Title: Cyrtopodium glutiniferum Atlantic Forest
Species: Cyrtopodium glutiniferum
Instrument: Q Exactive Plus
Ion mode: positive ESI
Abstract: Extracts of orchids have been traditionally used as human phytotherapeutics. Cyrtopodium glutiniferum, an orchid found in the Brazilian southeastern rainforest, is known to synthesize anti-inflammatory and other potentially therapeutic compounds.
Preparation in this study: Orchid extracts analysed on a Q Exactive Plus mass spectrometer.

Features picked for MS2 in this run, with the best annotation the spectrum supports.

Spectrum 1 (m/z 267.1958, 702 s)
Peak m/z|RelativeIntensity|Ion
95.0863|100|C7H11+ loss of C9H16O3
81.0707|92|C6H9+ loss of C10H18O3
67.0550|69|C5H7+
109.1018|52|C8H13+ loss of C8H14O3
267.1936|44|
249.1126|42|
89.0604|41|
73.0294|37|C3H5O2+ loss of C13H22O
136.0620|33|
87.0448|31|C4H7O2+ loss of C12H20O
Ion formula C16H27O3+; adduct and structure open. (p = 0.99)

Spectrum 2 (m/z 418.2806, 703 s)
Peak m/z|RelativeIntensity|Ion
90.0557|100|C3H8NO2+
107.0498|86|C7H7O+
364.2492|65|C21H34NO4+ loss of 3 H2O
400.2702|51|
382.2600|41|C21H36NO5+ loss of 2 H2O
108.0530|36|
188.0713|36|C11H10NO2+
125.0969|31|C8H13O+
181.0502|31|C9H9O4+
401.1599|31|
Ion formula probably C21H40NO7+. (p = 0.59)

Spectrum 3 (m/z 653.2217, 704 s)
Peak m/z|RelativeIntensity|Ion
205.0477|100|C9H10NaO4+
653.2222|67|precursor
206.0511|10|
428.1452|2|
223.0580|2|
215.0680|1|
202.0610|1|
429.1529|1|
Likely formula C32H38O13 ([M+Na]+, ion C32H38NaO13+). (p = 0.97)

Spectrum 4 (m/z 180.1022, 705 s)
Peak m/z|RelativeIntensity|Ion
180.1019|100|precursor
121.0650|46|C8H9O+ loss of C2H5NO
163.0868|43|
93.0706|41|C7H9+ loss of C3H5NO2
121.1019|41|C9H13+ loss of CHNO2
162.0913|39|C10H12NO+ loss of H2O
123.0810|34|C8H11O+ loss of C2H3NO
107.0862|28|C8H11+ loss of C2H3NO2
135.0917|25|
135.1173|24|
Ion formula C10H14NO2+; adduct and structure open. (p = 0.99)

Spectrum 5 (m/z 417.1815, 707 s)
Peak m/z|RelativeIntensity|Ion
107.0498|100|C7H7O+
188.0712|57|C11H10NO2+
294.1132|40|C18H16NO3+ loss of C7H9NO
130.0657|28|C9H8N+
400.1555|26|C25H22NO4+ loss of NH3
311.1398|25|C18H19N2O3+ loss of C7H6O
146.0604|17|C9H8NO+
295.1165|11|
401.1591|10|
234.0916|9|C16H12NO+ loss of C9H13NO3
Likely formula C25H24N2O4 ([M+H]+, ion C25H25N2O4+). (p = 0.98)

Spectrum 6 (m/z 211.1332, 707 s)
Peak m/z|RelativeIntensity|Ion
211.1335|100|precursor
167.1071|62|C10H15O2+ loss of C2H4O
125.0604|10|C7H9O2+ loss of C5H10O
193.1228|9|C12H17O2+ loss of H2O
168.1106|9|
105.0342|7|C7H5O+ loss of C5H14O2
149.0602|6|C9H9O2+ loss of C3H10O
124.0524|6|
111.0446|3|C6H7O2+ loss of C6H12O
85.0656|2|
Ion formula C12H19O3+; adduct and structure open. (p = 1.00)

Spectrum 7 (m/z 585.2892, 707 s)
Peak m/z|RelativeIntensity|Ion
585.2903|100|precursor
203.0533|29|C6H12NaO6+
407.2433|6|C21H36NaO6+ loss of C6H10O6
405.2285|5|
201.0377|5|C6H10NaO6+
86.0970|2|
408.2462|2|
137.0605|2|C8H9O2+
316.7208|2|
70.0660|2|
Likely formula C27H46O12 ([M+Na]+, ion C27H46NaO12+). Class: Prenol lipids. (p = 0.95)

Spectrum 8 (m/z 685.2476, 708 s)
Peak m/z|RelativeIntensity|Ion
685.2508|100|precursor
205.0476|47|C9H10NaO4+
459.1624|15|
107.0497|15|C7H7O+
232.0709|14|C11H13NaO4+•
159.0424|14|C8H8NaO2+
445.1485|13|C21H26NaO9+
218.0560|10|C10H11NaO4+•
249.0740|7|C11H14NaO5+
137.0601|6|C8H9O2+
Likely formula C33H42O14 ([M+Na]+, ion C33H42NaO14+). (p = 0.98)

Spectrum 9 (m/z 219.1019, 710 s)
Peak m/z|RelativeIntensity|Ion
219.1022|100|precursor
189.0917|78|C12H13O2+ loss of CH2O
174.0682|49|C11H10O2+•
201.0916|34|C13H13O2+ loss of H2O
131.0861|28|C10H11+ loss of C3H4O3
129.0706|22|C10H9+ loss of C3H6O3
159.0811|20|C11H11O+ loss of C2H4O2
141.0703|18|C11H9+ loss of C2H6O3
157.0653|16|C11H9O+ loss of C2H6O2
190.0951|16|
Ion formula C13H15O3+; adduct and structure open. (p = 1.00)

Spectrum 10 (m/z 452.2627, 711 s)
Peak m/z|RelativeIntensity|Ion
452.2655|100|precursor
84.0816|25|C5H10N+
351.2157|15|C18H32NaO5+ loss of C4H7NO2
369.2254|10|
144.1026|7|C7H14NO2+
107.0497|4|C7H7O+
412.1503|4|
288.1457|4|C13H22NO6+ loss of C9H17NaO
275.1184|3|
352.2217|3|
Ion formula C22H39NNaO7+; adduct and structure open. Another ion of the same compound would help confirm this. (p = 0.98)

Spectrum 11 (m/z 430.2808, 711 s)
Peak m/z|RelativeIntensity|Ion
102.0555|100|C4H8NO2+
412.2709|85|C22H38NO6+ loss of H2O
376.2495|84|C22H34NO4+ loss of 3 H2O
394.2600|60|C22H36NO5+ loss of 2 H2O
125.0968|49|C8H13O+
56.0505|46|C3H6N+
430.2845|44|precursor
275.2025|44|
93.0704|30|C7H9+
81.0705|30|C6H9+
Ion formula C22H40NO7+; adduct and structure open. (p = 1.00)

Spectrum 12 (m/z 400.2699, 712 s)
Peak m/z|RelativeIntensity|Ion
221.1908|100|C15H25O+ loss of C6H13NO5
95.0862|79|C7H11+
220.1785|66|
109.1017|51|C8H13+
81.0706|48|C6H9+
73.0293|48|C3H5O2+
203.1801|43|C15H23+ loss of C6H15NO6
69.0706|37|C5H9+
93.0705|33|C7H9+
219.1750|32|C15H23O+ loss of C6H15NO5
Ion formula C21H38NO6+; adduct and structure open. (p = 0.94)

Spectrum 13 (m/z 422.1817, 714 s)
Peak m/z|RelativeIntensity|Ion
369.1343|100|C21H21O6+ loss of 2 H2O + NH3
167.0708|85|C9H11O3+
107.0498|70|C7H7O+
215.0709|57|C13H11O3+
243.1024|45|C15H15O3+ loss of C6H13NO5
193.0865|30|C11H13O3+
370.1375|27|
351.1250|22|C21H19O5+ loss of H9NO3
207.0660|20|C11H11O4+
405.1545|19|
Likely formula C21H24O8 ([M+NH4]+, ion C21H28NO8+). (p = 0.97)

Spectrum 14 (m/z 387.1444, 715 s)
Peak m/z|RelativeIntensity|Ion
387.1440|100|precursor
181.0500|66|C9H9O4+
167.0708|62|C9H11O3+
191.0710|46|C11H11O3+ loss of C10H12O4
137.0603|42|C8H9O2+
151.0396|36|C8H7O3+
351.1235|33|C21H19O5+ loss of 2 H2O
369.1349|26|C21H21O6+ loss of H2O
107.0498|22|C7H7O+
215.0709|19|C13H11O3+ loss of C8H12O4
Likely formula C21H22O7 ([M+H]+, ion C21H23O7+). (p = 0.84)

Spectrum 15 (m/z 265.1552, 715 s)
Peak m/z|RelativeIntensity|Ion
130.0657|100|C9H8N+ loss of C5H13NO3
265.1546|72|precursor
247.1438|20|
95.0862|16|C7H11+ loss of C7H10N2O3
81.0706|14|C6H9+ loss of C8H12N2O3
69.0706|14|C5H9+ loss of C9H12N2O3
131.0693|11|
67.0550|11|C5H7+ loss of C9H14N2O3
93.0706|9|C7H9+ loss of C7H12N2O3
107.0862|9|C8H11+ loss of C6H10N2O3
Ion formula C14H21N2O3+; adduct and structure open. (p = 0.98)

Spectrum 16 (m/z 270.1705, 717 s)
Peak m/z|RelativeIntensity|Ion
252.1600|100|C14H22NO3+ loss of H2O
98.0608|70|C5H8NO+ loss of C9H16O3
86.0607|23|C4H8NO+ loss of C10H16O3
253.1635|22|
126.0555|21|C6H8NO2+ loss of C8H16O2
149.0967|14|C10H13O+ loss of C4H11NO3
211.0761|13|
93.0707|12|C7H9+ loss of C7H15NO4
239.0718|10|
81.0707|9|C6H9+ loss of C8H15NO4
Ion formula C14H24NO4+; adduct and structure open. (p = 0.99)

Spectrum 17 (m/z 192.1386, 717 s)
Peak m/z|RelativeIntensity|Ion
105.0705|100|C8H9+ loss of C4H9NO
133.0653|97|C9H9O+ loss of C3H9N
161.0602|90|
107.0862|39|C8H11+ loss of C4H7NO
133.1017|38|C10H13+ loss of C2H5NO
192.1385|32|precursor
91.0549|16|C7H7+ loss of C5H11NO
119.0861|13|C9H11+ loss of C3H7NO
135.1172|13|C10H15+ loss of C2H3NO
175.1488|12|
Ion formula C12H18NO+; adduct and structure open. (p = 0.99)

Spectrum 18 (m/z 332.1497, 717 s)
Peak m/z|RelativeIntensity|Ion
332.1507|100|precursor
254.1184|41|C16H16NO2+ loss of C2H6O3
272.1291|37|C16H18NO3+ loss of C2H4O2
242.1182|34|C15H16NO2+ loss of C3H6O3
87.0448|27|C4H7O2+
224.1075|27|C15H14NO+ loss of C3H8O4
236.1077|21|C16H14NO+ loss of C2H8O4
156.0813|20|C11H10N+ loss of C7H12O5
103.0396|18|C4H7O3+
168.0811|17|C12H10N+ loss of C6H12O5
Likely formula C18H21NO5 ([M+H]+, ion C18H22NO5+). (p = 0.90)

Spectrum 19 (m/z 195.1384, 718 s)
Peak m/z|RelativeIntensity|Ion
107.0498|100|C7H7O+ loss of C5H12O
163.0758|53|
93.0706|35|C7H9+ loss of C5H10O2
135.0809|35|C9H11O+ loss of C3H8O
135.1173|34|C10H15+ loss of C2H4O2
89.0606|34|
81.0707|32|C6H9+ loss of C6H10O2
177.0546|27|
79.0551|24|C6H7+ loss of C6H12O2
178.0865|22|
Ion formula C12H19O2+; adduct and structure open. (p = 1.00).
Ranked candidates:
  Sedanolide, CCCCC1OC(=O)C2=CCCCC21 as [M+H]+ (0.20)
  Dihydrojasmonic Acid, CCCCCC1C(=O)CCC1CC(=O)O as [M+H-H2O]+ (0.10)
  Cnidilide, CCCCC1OC(=O)C2C=CCCC12 as [M+H]+ (0.05)
  none of these (0.65)

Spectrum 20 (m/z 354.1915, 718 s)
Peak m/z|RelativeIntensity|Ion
86.0972|100|C5H12N+
205.0865|78|C12H13O3+ loss of C6H15NO3
308.1863|62|C17H26NO4+ loss of CH2O2
290.1763|45|C17H24NO3+ loss of CH2O2 + H2O
336.1817|35|C18H26NO5+ loss of H2O
135.0808|34|C9H11O+
117.0704|31|C9H9+
181.0865|25|C10H13O3+ loss of C8H15NO3
103.0760|22|C5H11O2+
163.0757|21|C10H11O2+ loss of C8H17NO4
Likely formula C18H27NO6 ([M+H]+, ion C18H28NO6+). Class: Carboxylic acids and derivatives. (p = 0.92).
Ranked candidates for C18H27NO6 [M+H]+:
  CCC(C)C(NC(=O)CC1CCC(=O)C1CC=CCC(=O)O)C(=O)O (0.47)
  none of these (0.53)

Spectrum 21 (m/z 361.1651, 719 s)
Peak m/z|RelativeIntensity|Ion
181.0865|100|C10H13O3+ loss of C10H12O3
167.0709|75|C9H11O3+ loss of C11H14O3
189.0917|74|C12H13O2+ loss of C8H12O4
361.1654|52|precursor
317.1396|46|C18H21O5+ loss of C2H4O
107.0497|34|C7H7O+
285.1129|34|C17H17O4+ loss of C3H8O2
343.1549|32|C20H23O5+ loss of H2O
161.0604|25|C10H9O2+
129.0704|24|C10H9+
Ion formula C20H25O6+; adduct and structure open. (p = 1.00)

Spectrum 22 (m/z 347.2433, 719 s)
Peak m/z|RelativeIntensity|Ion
293.2118|100|C18H29O3+ loss of 3 H2O
125.0966|80|C8H13O+
311.2224|55|C18H31O4+ loss of 2 H2O
275.2014|43|C18H27O2+ loss of H8O4
81.0707|41|C6H9+
93.0706|31|C7H9+
67.0551|31|C5H7+
95.0864|31|C7H11+
107.0862|29|C8H11+
121.1018|25|C9H13+
Likely formula C18H34O6 ([M+H]+, ion C18H35O6+). (p = 0.96)

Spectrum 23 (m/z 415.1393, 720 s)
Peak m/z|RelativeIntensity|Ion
167.0708|100|C9H11O3+
181.0500|75|C9H9O4+
387.1449|62|C21H23O7+ loss of CO
107.0498|51|C7H7O+
415.1395|45|precursor
233.0815|25|C13H13O4+ loss of C9H10O4
201.0553|21|C12H9O3+
388.1487|17|
79.0550|16|C6H7+
205.0865|14|C12H13O3+
Ion formula C22H23O8+; adduct and structure open. (p = 0.99).
Ranked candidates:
  COc1cc(C=C(C=O)C(C=O)=Cc2cc(OC)c(O)c(OC)c2)cc(OC)c1O as [M+H]+ (0.19)
  C=C(C(=O)c1cc(OC)c(O)c(OC)c1)C(CO)C(=O)c1cc(OC)c(O)c(OC)c1 as [M+H-H2O]+ (0.07)
  COc1cc(C2OC(=O)C3C(c4cc(OC)c(O)c(OC)c4)OCC23)cc(OC)c1O as [M+H-H2O]+ (in silico) (0.04)
  none of these (0.70)

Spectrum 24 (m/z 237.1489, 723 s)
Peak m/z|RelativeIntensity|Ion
237.1494|100|precursor
95.0863|95|C7H11+ loss of C7H10O3
81.0707|90|C6H9+ loss of C8H12O3
109.0655|70|C7H9O+ loss of C7H12O2
93.0707|56|C7H9+ loss of C7H12O3
109.1018|50|C8H13+ loss of C6H8O3
107.0862|50|C8H11+ loss of C6H10O3
121.1017|43|C9H13+ loss of C5H8O3
69.0707|39|C5H9+ loss of C9H12O3
97.0655|38|C6H9O+ loss of C8H12O2
Ion formula C14H21O3+; adduct and structure open. (p = 1.00)

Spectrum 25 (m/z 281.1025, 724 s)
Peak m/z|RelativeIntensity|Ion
263.0923|100|C14H15O5+ loss of H2O
95.0863|38|C7H11+ loss of C7H6O6
81.0707|29|C6H9+
91.0548|28|C7H7+ loss of C7H10O6
159.0807|24|C11H11O+ loss of C3H6O5
93.0704|23|C7H9+ loss of C7H8O6
79.0549|22|C6H7+
67.0550|21|C5H7+
107.0861|19|C8H11+ loss of C6H6O6
131.0857|17|C10H11+ loss of C4H6O6
Likely formula C14H16O6 ([M+H]+, ion C14H17O6+). (p = 0.87).
Ranked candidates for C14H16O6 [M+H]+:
  Zhepeiresinol, COc1cc(C2OCC3C(=O)OCC32)cc(OC)c1O (0.07)
  CC12OC3(C)C4C(=O)OC1C1(C)OC4(C)C3C(=O)OC21 (0.04)
  none of these (0.89)

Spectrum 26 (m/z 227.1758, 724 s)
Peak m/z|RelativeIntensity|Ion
111.0447|100|C6H7O2+ loss of C6H16N2
153.1279|60|C10H17O+ loss of C2H6N2O
181.1229|57|C11H17O2+ loss of CH6N2
100.1128|48|C6H14N+ loss of C6H9NO2
163.1122|48|C11H15O+ loss of CH8N2O
83.0499|44|C5H7O+ loss of C7H16N2O
227.1764|37|precursor
111.0810|30|C7H11O+ loss of C5H12N2O
191.1069|27|
67.0551|26|C5H7+ loss of C7H16N2O2
Ion formula probably C12H23N2O2+. (p = 0.63)

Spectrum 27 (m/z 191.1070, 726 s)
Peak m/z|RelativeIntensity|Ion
191.1069|100|precursor
163.1122|96|C11H15O+ loss of CO
145.1016|52|C11H13+ loss of CH2O2
173.0966|38|C12H13O+ loss of H2O
133.0654|35|C9H9O+ loss of C3H6O
121.1017|31|C9H13+ loss of C3H2O2
131.0861|30|C10H11+ loss of C2H4O2
107.0862|30|C8H11+ loss of C4H4O2
93.0706|27|C7H9+ loss of C5H6O2
135.1173|27|C10H15+ loss of C2O2
Ion formula C12H15O2+; adduct and structure open. (p = 1.00)

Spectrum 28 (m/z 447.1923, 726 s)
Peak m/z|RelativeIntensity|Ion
137.0601|100|C8H9O2+
188.0712|37|C11H10NO2+
294.1132|21|C18H16NO3+ loss of C8H11NO2
130.0657|21|C9H8N+
107.0498|20|C7H7O+
341.1505|17|C19H21N2O4+ loss of C7H6O
209.1177|16|C12H17O3+
430.1668|11|C26H24NO5+ loss of NH3
311.1400|11|C18H19N2O3+ loss of C8H8O2
324.1243|11|C19H18NO4+ loss of C7H9NO
Likely formula C26H26N2O5 ([M+H]+, ion C26H27N2O5+). (p = 1.00)

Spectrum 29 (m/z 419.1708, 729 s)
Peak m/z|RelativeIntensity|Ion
181.0501|100|C9H9O4+
167.0708|39|C9H11O3+
419.1714|36|precursor
401.1608|36|C22H25O7+ loss of H2O
219.1022|20|C13H15O3+
187.0760|20|C12H11O2+
155.0706|18|C8H11O3+
161.0602|17|C10H9O2+
159.0809|16|C11H11O+
402.1638|12|
Likely formula C22H26O8 ([M+H]+, ion C22H27O8+). (p = 0.98).
Ranked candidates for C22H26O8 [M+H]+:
  syringaresinol, COc1cc(C2OCC3C(c4cc(OC)c(O)c(OC)c4)OCC23)cc(OC)c1O (0.11)
  COc1cc(C(=O)C2COC(c3cc(OC)c(O)c(OC)c3)C2C)cc(OC)c1O (in silico) (0.05)
  none of these (0.84)

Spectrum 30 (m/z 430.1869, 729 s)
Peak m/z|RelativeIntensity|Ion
131.0497|100|C9H7O+
268.1340|76|C17H18NO2+ loss of C6H10O5
121.0653|35|C8H9O+
269.1375|16|
120.0661|10|C4H10NO3+
103.0548|9|C8H7+
132.0531|9|
74.0609|7|C3H8NO+
85.0291|7|C4H5O2+
102.0556|6|C4H8NO2+
Likely formula C23H27NO7 ([M+H]+, ion C23H28NO7+). Class: Organooxygen compounds. (p = 0.99).
Ranked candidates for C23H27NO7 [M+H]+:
  O=C(C=Cc1ccccc1)NCCc1ccc(OC2OC(CO)C(O)C(O)C2O)cc1 (in silico) (0.19)
  none of these (0.81)

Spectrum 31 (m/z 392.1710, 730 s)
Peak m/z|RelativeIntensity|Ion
137.0601|100|C8H9O2+
215.0708|62|C13H11O3+ loss of C7H15NO4
339.1237|61|C20H19O5+ loss of 2 H2O + NH3
233.0814|59|C13H13O4+ loss of C7H13NO3
340.1269|22|
163.0758|21|C10H11O2+
321.1126|17|
207.0657|14|C11H11O4+ loss of C9H15NO3
151.0395|14|C8H7O3+
131.0496|13|C9H7O+
Likely formula C20H22O7 ([M+NH4]+, ion C20H26NO7+). (p = 0.99).
Ranked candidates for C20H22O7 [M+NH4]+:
  Hydroxymatairesinol, COc1cc(CC2C(=O)OCC2C(O)c2ccc(O)c(OC)c2)ccc1O (0.12)
  COc1cc(CC2COC(=O)C2C(O)c2ccc(O)c(OC)c2)ccc1O (0.05)
  none of these (0.83)

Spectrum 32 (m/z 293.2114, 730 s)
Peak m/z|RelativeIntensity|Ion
293.2118|100|precursor
275.2014|53|C18H27O2+ loss of H2O
81.0706|32|C6H9+
93.0706|31|C7H9+
107.0862|27|C8H11+ loss of C10H18O3
67.0551|24|C5H7+
69.0707|24|C5H9+
105.0705|23|C8H9+ loss of C10H20O3
79.0550|23|C6H7+
95.0863|21|C7H11+ loss of C11H18O3
Ion formula C18H29O3+; adduct and structure open. (p = 0.99)

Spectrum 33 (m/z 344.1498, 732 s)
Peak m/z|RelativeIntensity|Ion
177.0552|100|C10H9O3+ loss of C9H13NO2
106.0505|44|C3H8NO3+
145.0289|36|C9H5O2+ loss of C10H17NO3
326.2329|26|
60.0453|18|C2H6NO+
327.2014|13|
344.1451|12|
95.0863|10|C7H11+
89.0605|10|
178.0590|10|
[M+H]+ of C19H21NO5: n-feruloyl-3-methoxytyramine, COc1cc(C=CC(=O)NCCc2ccc(O)c(OC)c2)ccc1O, or an isomer much like it. (p = 0.95)

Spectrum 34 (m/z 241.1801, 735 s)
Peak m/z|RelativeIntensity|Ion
121.1017|100|C9H13+ loss of C5H12O3
177.1644|85|C13H21+ loss of CH2O2 + H2O
93.0706|74|C7H9+ loss of C7H16O3
95.0863|66|C7H11+ loss of C7H14O3
81.0707|51|C6H9+ loss of C8H16O3
67.0551|43|C5H7+ loss of C9H18O3
107.0862|40|C8H11+ loss of C6H14O3
109.1019|37|C8H13+ loss of C6H12O3
205.1592|36|C14H21O+ loss of 2 H2O
223.1698|34|C14H23O2+ loss of H2O
Ion formula C14H25O3+; adduct and structure open. (p = 0.99)

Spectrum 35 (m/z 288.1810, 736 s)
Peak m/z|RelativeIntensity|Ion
72.0816|100|C4H10N+
242.1759|32|C13H24NO3+ loss of CH2O2
224.1653|27|C13H22NO2+ loss of CH2O2 + H2O
118.0868|19|C5H12NO2+ loss of C9H14O3
270.1711|15|C14H24NO4+ loss of H2O
97.1020|10|C7H13+ loss of C7H13NO5
55.0551|7|C4H7+
125.0967|7|C8H13O+ loss of C6H13NO4
225.1681|7|
243.1791|6|
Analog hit: 3-hydroxynonanoyl valine | CCCCCCC(O)CC(=O)NC(C(=O)O)C(C)C | [M+H]+ | delta +13.9793 | +O -H2. Formula C14H25NO5, [M+H]+. Suggests CH2 oxidized to a carbonyl. The link is tentative.

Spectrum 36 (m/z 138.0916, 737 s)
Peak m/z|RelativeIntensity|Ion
96.0815|100|C6H10N+ loss of C2H2O
138.0918|100|precursor
121.0403|41|
121.0765|34|
93.0707|17|C7H9+ loss of CH3NO
110.0607|15|C6H8NO+ loss of C2H4
67.0551|12|C5H7+ loss of C3H5NO
95.0499|11|C6H7O+ loss of C2H5N
97.0655|11|C6H9O+ loss of C2H3N
83.0500|11|C5H7O+ loss of C3H5N
Ion formula C8H12NO+; adduct and structure open. (p = 1.00)

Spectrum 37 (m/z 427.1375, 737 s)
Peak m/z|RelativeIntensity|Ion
427.1368|100|precursor
232.0711|29|C11H13NaO4+•
392.2469|6|
107.0495|6|C7H7O+
233.0755|5|
217.0482|3|C10H10NaO4+
410.2543|3|
91.0548|2|C7H7+
374.2315|2|
102.0556|2|
Likely formula C21H24O8 ([M+Na]+, ion C21H24NaO8+). (p = 0.96).
Ranked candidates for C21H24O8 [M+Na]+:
  Nitidanin, COc1cc(C2Oc3cc(C=CCO)cc(OC)c3OC2CO)cc(OC)c1O (0.11)
  COc1cc(C(=O)C(CO)Oc2c(OC)cc(C=CCO)cc2OC)ccc1O (0.05)
  none of these (0.84)

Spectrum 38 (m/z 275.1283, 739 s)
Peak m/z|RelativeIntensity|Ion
137.0602|100|C8H9O2+ loss of C8H10O2
151.0759|91|C9H11O2+ loss of C7H8O2
275.1295|37|precursor
91.0550|14|C7H7+ loss of C9H12O4
152.0795|11|
138.0636|10|
93.0707|8|C7H9+ loss of C9H10O4
119.0496|7|C8H7O+ loss of C8H12O3
105.0705|7|
133.1017|6|
Level 3: C16H18O4 | [M+H]+ | COc1cc(O)cc(CCc2ccc(O)c(OC)c2)c1 or isomer. Class: Phenylpropanoids and polyketides / Stilbenes.
